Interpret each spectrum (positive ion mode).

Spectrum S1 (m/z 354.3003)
strong (>30%): 354.301 [precursor]
medium (5-30%): 57.034 [C3H5O+] 57.070 [C4H9+] 67.055 [C5H7+] 69.070 [C5H9+] 70.066 [C4H8N+] 71.086 [C5H11+] 76.076 [C3H10NO+] 81.070 [C6H9+] 83.086 [C6H11+] 88.039 [C3H6NO2+] 95.086 [C7H11+] 97.101 [C7H13+] 98.060 [C5H8NO+] 109.101 [C8H13+] 266.284 [C18H36N+ (C3H4O3 lost)] 308.294 [C20H38NO+ (CH2O2 lost)] 336.290 [C21H38NO2+ (H2O lost)]
The ion is C21H40NO3+. Confidence 0.99. Eluted at 5.7 min.

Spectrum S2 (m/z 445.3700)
strong (>30%): 165.091 [C10H13O2+]
medium (5-30%): 55.055 [C4H7+] 57.070 [C4H9+] 69.070 [C5H9+] 81.070 [C6H9+] 83.086 [C6H11+] 95.086 [C7H11+] 97.101 [C7H13+] 109.101 [C8H13+] 111.117 [C8H15+] 149.096 [C10H13O+] 151.076 [C9H11O2+] 163.112 [C11H15O+] 177.091 [C11H13O2+] 191.107 [C12H15O2+] 203.107 [C13H15O2+] 205.123 [C13H17O2+] 427.358 [C29H47O2+ (H2O lost)]
C29H49O3+; most likely C29H48O3 as [M+H]+. No structure assigned. Class: Prenol lipids. Confidence 0.71. Eluted at 5.7 min.
Structure candidates for C29H48O3 [M+H]+, most likely first: Cc1c(C)c2c(c(C)c1O)CC(=O)C(C)(CCCC(C)CCCC(C)CCCC(C)C)O2 (9%) | Cc1c(C)c2c(c(C)c1O)CCC(C)(CCCC(C)CCCC(C)CCCC1(C)CO1)O2 (in silico) (7%) | Cc1c(C)c2c(c(C)c1O)CCC(C)(CCCC(C)CCCC(C)CCC1OC1(C)C)O2 (in silico) (3%) | other (81%)

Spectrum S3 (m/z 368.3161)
strong (>30%): 322.310 [C21H40NO+ (CH2O2 lost)] 368.317 [precursor]
medium (5-30%): 57.070 [C4H9+] 67.055 [C5H7+] 69.070 [C5H9+] 70.066 [C4H8N+] 71.086 [C5H11+] 81.070 [C6H9+] 83.086 [C6H11+] 84.045 [C4H6NO+] 86.097 [C5H12N+] 95.086 [C7H11+] 97.101 [C7H13+] 109.101 [C8H13+] 116.071 [C5H10NO2+] 284.294 [C18H38NO+ (C4H4O2 lost)] 324.326 [C21H42NO+ (CO2 lost)] 350.306 [C22H40NO2+ (H2O lost)]
The ion is C22H42NO3+. Confidence 0.99. Eluted at 5.8 min.

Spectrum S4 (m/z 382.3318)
strong (>30%): 336.326 [C22H42NO+ (CH2O2 lost)] 382.332 [precursor]
medium (5-30%): 57.034 [C3H5O+] 57.070 [C4H9+] 69.070 [C5H9+] 81.070 [C6H9+] 83.086 [C6H11+] 87.044 [C4H7O2+] 95.086 [C7H11+] 97.101 [C7H13+] 98.060 [C5H8NO+] 109.101 [C8H13+] 116.071 [C5H10NO2+] 308.331 [C21H42N+ (C2H2O3 lost)] 322.310 [C21H40NO+ (C2H4O2 lost)] 336.269 338.342 [C22H44NO+ (CO2 lost)] 364.322 [C23H42NO2+ (H2O lost)]
C23H44NO3+; most likely C23H43NO3 as [M+H]+. No structure assigned. Confidence 0.82. Eluted at 5.9 min.

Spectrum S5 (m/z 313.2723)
strong (>30%): 57.070 [C4H9+] 71.086 [C5H11+] 95.086 [C7H11+] 313.274 [precursor]
medium (5-30%): 55.055 [C4H7+] 57.034 [C3H5O+] 67.055 [C5H7+] 69.070 [C5H9+] 81.070 [C6H9+] 83.086 [C6H11+] 85.101 [C6H13+] 97.101 [C7H13+] 109.101 [C8H13+] 123.117 [C9H15+ (C10H22O3 lost)] 257.248 [C16H33O2+ (C3H4O lost)] 271.282
weak (<5%): 93.070 [C7H9+] 121.101
The ion is C19H37O3+. Class: Glycerolipids. Possibly formed in the source. Confidence 1.00. Eluted at 5.8 min.

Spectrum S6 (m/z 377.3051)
strong (>30%): 179.143 [C12H19O+ (C12H22O2 lost)] 377.306 [precursor]
medium (5-30%): 57.070 [C4H9+] 69.070 [C5H9+] 71.086 [C5H11+] 73.029 [C3H5O2+] 81.070 [C6H9+] 83.086 [C6H11+] 95.086 [C7H11+] 107.086 [C8H11+] 109.065 [C7H9O+] 109.101 [C8H13+] 119.086 [C9H11+] 121.101 123.081 [C8H11O+] 321.242 [C20H33O3+ (C4H8 lost)] 331.263 [C22H35O2+ (C2H6O lost)]
weak (<5%): 147.117 [C11H15+]
The ion is C24H41O3+. Class: Fatty Acyls. Confidence 0.99. Eluted at 5.8 min.

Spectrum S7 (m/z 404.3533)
strong (>30%): 121.065 [C8H9O+] 138.092 [C8H12NO+]
medium (5-30%): 404.356 [precursor]
weak (<5%): 57.070 [C4H9+] 71.086 81.070 95.086 122.068
C26H46NO2+; most likely C26H45NO2 as [M+H]+. No structure assigned. Class: Phenols. Confidence 0.98. Eluted at 5.9 min.

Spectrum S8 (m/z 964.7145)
strong (>30%): 89.060 [C4H9O2+] 133.086
medium (5-30%): 57.070 [C4H9+] 71.086 [C5H11+] 73.065 [C4H9O+] 85.101 [C6H13+] 87.044 [C4H7O2+] 97.101 [C7H13+] 117.091 [C6H13O2+] 177.112 [C8H17O4+] 447.348 [C28H47O4+]
weak (<5%): 69.070 83.086 [C6H11+] 107.071 111.117 131.070 [C6H11O3+] 175.097 313.308
C48H102NO17+; most likely C48H98O17 as [M+NH4]+. No structure assigned. Confidence 0.96. Eluted at 5.9 min.
Structure candidates for C48H98O17 [M+NH4]+, most likely first: CCCCCCCCCCCCCCCCOCCOCCOCCOCCOCCOCCOCCOCCOCCOCCOCCOCCOCCOCCOCCOCCO (30%) | other (70%)

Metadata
Organism: Homo sapiens
Acquired on: Q Exactive
Preparation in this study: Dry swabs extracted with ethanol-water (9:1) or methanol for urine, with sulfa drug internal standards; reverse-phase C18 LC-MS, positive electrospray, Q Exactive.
Method: C18 positive ESI, Q Exactive
Extract: ethanol-water (9:1)
Material: feces
Clinical group: healthy
Dataset: Amerindians UrbanizationGradient
MassIVE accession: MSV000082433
